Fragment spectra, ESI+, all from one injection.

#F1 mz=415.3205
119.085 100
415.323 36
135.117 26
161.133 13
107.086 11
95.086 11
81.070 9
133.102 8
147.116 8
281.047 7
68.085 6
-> Composition C27H43O3+; not identified further. Confidence 1.00. Eluted at 339 s.

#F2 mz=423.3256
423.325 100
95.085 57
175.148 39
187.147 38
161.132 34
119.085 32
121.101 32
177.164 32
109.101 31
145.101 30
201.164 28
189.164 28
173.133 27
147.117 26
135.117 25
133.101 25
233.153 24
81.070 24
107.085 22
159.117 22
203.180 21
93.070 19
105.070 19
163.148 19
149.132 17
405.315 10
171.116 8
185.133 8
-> Composition C29H43O2+; not identified further. Confidence 1.00. Eluted at 357 s.

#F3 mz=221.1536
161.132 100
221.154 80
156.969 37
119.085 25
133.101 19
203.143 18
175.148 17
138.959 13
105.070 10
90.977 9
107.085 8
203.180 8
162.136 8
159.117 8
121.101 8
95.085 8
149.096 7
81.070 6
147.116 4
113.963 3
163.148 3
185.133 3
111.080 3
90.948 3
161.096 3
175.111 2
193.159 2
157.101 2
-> Composition C14H21O2+; not identified further. Confidence 1.00. Eluted at 382 s.

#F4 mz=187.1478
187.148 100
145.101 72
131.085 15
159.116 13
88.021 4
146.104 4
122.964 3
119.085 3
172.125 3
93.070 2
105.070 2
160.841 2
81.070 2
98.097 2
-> Composition C14H19+; not identified further. Confidence 1.00. Eluted at 420 s.

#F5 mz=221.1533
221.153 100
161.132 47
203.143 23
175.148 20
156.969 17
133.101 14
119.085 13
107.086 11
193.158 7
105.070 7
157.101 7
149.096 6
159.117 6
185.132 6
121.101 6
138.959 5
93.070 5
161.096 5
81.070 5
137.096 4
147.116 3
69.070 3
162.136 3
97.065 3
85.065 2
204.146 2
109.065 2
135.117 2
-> Ion C14H21O2+, likely [M+H]+ of C14H20O2; structure open. Confidence 0.83. Eluted at 320 s.

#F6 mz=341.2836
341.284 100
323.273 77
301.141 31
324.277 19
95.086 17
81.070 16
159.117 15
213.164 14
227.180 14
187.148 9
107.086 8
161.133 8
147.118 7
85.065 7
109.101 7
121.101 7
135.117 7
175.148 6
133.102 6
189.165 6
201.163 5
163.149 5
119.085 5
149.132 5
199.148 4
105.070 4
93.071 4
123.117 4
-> Composition C24H37O+; not identified further. Likely class: Steroids and steroid derivatives. Confidence 1.00. Eluted at 406 s.
Possible structures (probability): CC(CCC=O)C1CCC2C3CCC4CC(O)CCC4(C)C3=CCC12C as [M+H-H2O]+: 0.04; CC(=O)CCCC1CCC2C3CC=C4CC(O)CCC4(C)C3CCC12C as [M+H-H2O]+: 0.03; Lithocholic acid, CC(CCC(=O)O)C1CCC2C3CCC4CC(O)CCC4(C)C3CCC12C as [M+H-2H2O]+: 0.03; none of these: 0.90

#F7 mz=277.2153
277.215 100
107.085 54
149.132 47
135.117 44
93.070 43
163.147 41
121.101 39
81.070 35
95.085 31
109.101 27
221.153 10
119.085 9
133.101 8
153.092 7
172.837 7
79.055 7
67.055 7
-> Composition C18H29O2+; not identified further. Likely class: Fatty Acyls. Confidence 1.00. Eluted at 404 s.

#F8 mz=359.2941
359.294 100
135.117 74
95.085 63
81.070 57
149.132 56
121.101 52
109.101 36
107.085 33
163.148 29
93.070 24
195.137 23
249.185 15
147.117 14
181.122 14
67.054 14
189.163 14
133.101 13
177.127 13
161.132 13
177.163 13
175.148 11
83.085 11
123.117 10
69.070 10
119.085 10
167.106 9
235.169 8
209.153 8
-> Neutral formula C24H40O3 ([M+H-H2O]+); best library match Lithocholic acid, SMILES CC(CCC(=O)O)C1CCC2C3CCC4CC(O)CCC4(C)C3CCC12C. Eluted at 406 s.

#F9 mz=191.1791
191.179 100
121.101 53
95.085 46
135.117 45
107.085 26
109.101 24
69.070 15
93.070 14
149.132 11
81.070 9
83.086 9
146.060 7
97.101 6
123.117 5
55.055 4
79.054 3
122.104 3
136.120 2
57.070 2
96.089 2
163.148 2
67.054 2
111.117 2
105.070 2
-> Composition C14H23+; not identified further. Confidence 1.00. Eluted at 336 s.

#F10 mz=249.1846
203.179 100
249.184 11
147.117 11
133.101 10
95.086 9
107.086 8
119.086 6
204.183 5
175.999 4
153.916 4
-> Composition C16H25O2+; not identified further. Confidence 1.00. Eluted at 448 s.

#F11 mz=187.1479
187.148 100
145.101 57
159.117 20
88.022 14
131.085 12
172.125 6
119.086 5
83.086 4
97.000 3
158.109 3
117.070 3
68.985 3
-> Composition C14H19+; not identified further. Confidence 1.00. Eluted at 352 s.

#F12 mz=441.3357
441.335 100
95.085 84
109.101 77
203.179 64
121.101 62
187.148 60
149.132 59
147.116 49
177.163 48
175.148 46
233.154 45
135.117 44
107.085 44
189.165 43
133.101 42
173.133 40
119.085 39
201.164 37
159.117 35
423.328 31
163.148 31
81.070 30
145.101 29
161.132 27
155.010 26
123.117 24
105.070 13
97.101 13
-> Composition C29H45O3+; not identified further. Confidence 1.00. Eluted at 359 s.

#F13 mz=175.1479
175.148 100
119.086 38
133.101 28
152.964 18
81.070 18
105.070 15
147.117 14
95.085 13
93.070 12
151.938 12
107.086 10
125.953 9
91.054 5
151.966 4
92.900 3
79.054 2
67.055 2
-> Composition C13H19+; not identified further. Confidence 1.00. Eluted at 310 s.

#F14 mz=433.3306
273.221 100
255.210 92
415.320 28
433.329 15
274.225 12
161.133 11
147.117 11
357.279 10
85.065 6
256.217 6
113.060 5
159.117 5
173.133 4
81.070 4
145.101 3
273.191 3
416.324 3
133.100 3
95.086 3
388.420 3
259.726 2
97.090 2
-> Composition C27H45O4+; not identified further. Confidence 1.00. Eluted at 411 s.

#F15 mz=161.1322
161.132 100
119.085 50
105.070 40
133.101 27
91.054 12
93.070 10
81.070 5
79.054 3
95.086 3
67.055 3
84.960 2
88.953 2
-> Composition C12H17+; not identified further. Confidence 0.99. Eluted at 323 s.

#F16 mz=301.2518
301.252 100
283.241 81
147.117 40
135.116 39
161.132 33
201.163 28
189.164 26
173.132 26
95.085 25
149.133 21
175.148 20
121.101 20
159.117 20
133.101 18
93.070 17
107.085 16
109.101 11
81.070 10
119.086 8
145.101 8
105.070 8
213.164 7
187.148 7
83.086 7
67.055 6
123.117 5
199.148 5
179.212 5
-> Composition C21H33O+; not identified further. Likely class: Steroids and steroid derivatives. Confidence 1.00. Eluted at 396 s.

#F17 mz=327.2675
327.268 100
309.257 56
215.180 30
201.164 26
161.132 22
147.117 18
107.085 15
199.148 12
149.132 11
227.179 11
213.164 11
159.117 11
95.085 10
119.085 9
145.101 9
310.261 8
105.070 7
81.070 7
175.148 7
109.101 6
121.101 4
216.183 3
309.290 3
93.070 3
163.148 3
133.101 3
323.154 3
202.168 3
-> Composition C23H35O+; not identified further. Likely class: Steroids and steroid derivatives. Confidence 1.00. Eluted at 325 s.
Possible structures for C23H34O [M+H]+ (probability): C=C1C=CCC23CCC4C(CCC5CC(O)CCC54C)C2CCC13: 0.07; C#CC(C)C1CCC2C3CC=C4CC(O)CCC4(C)C3CCC12C: 0.06; CC1CC(O)CC2CCC3=C4CCC5CCCCC5C4=CCC3C12: 0.03; none of these: 0.84

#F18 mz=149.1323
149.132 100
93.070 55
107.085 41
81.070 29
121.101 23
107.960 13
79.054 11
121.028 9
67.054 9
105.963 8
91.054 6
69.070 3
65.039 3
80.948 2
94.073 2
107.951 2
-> Composition C11H17+; not identified further. Confidence 1.00. Eluted at 396 s.

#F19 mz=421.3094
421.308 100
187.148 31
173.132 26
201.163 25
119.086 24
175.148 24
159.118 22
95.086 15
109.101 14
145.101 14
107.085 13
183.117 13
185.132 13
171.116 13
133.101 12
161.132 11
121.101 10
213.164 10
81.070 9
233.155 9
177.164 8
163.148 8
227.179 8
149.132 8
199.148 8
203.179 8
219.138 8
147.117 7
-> Composition C29H41O2+; not identified further. Confidence 0.99. Eluted at 379 s.

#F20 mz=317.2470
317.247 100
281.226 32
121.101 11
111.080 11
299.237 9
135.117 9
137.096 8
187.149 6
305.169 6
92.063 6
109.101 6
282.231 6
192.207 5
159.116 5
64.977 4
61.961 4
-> Ion C21H33O2+, likely [M+H]+ of C21H32O2; structure open. Likely class: Steroids and steroid derivatives. Confidence 0.96. Eluted at 381 s.
Possible structures for C21H32O2 [M+H]+ (probability): CC(=O)C1=CCC2C3CCC4CC(O)CCC4(C)C3CCC12C: 0.13; CC1=C2CCC3C(CCC4(C)C3CCC4(C)O)C2(C)CCC1=O: 0.07; C=CC12CCC(C)(O)CC1=CCC1C2CCC2(C)C(O)CCC12: 0.07; 17alpha,2alpha-Dimethyl-17beta-hydroxy-4-androsten-3-one, CC1CC2(C)C(=CC1=O)CCC1C2CCC2(C)C1CCC2(C)O: 0.07; CC1=C2CCC3C4CCC(O)C4(C)CCC3C2(C)C(C)CC1=O: 0.06; none of these: 0.60

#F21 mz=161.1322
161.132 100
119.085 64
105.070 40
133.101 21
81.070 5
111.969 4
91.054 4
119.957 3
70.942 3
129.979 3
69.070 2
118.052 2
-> Composition C12H17+; not identified further. Confidence 1.00. Eluted at 383 s.

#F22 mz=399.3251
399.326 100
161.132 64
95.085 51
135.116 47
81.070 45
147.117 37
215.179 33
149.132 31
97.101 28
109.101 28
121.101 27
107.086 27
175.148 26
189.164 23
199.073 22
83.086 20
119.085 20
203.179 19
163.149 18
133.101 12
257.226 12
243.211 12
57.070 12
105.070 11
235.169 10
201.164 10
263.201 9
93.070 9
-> Ion C27H43O2+, likely [M+H-2H2O]+ of C27H46O4; structure open. Likely class: Steroids and steroid derivatives. Confidence 0.73. Eluted at 401 s.
Possible structures (probability): 3beta,7beta-Dihydroxy-5beta-cholestan-26-oic acid, CC(CCCC(C)C1CCC2C3C(O)CC4CC(O)CCC4(C)C3CCC12C)C(=O)O as [M+H-2H2O]+: 0.21; 3-hydroxy-5-cholestenoic acid, CC(CCCC(C)C1CCC2C3CC=C4CC(O)CCC4(C)C3CCC12C)C(=O)O as [M+H-H2O]+: 0.20; none of these: 0.59

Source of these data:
Organism: Rattus norvegicus
Instrument: Q Exactive
Extract: 50% MeOH
Method: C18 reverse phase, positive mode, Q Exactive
Setting: site MI
Material: cecum
Project: CMI - SEED - Cecum Metabolomics
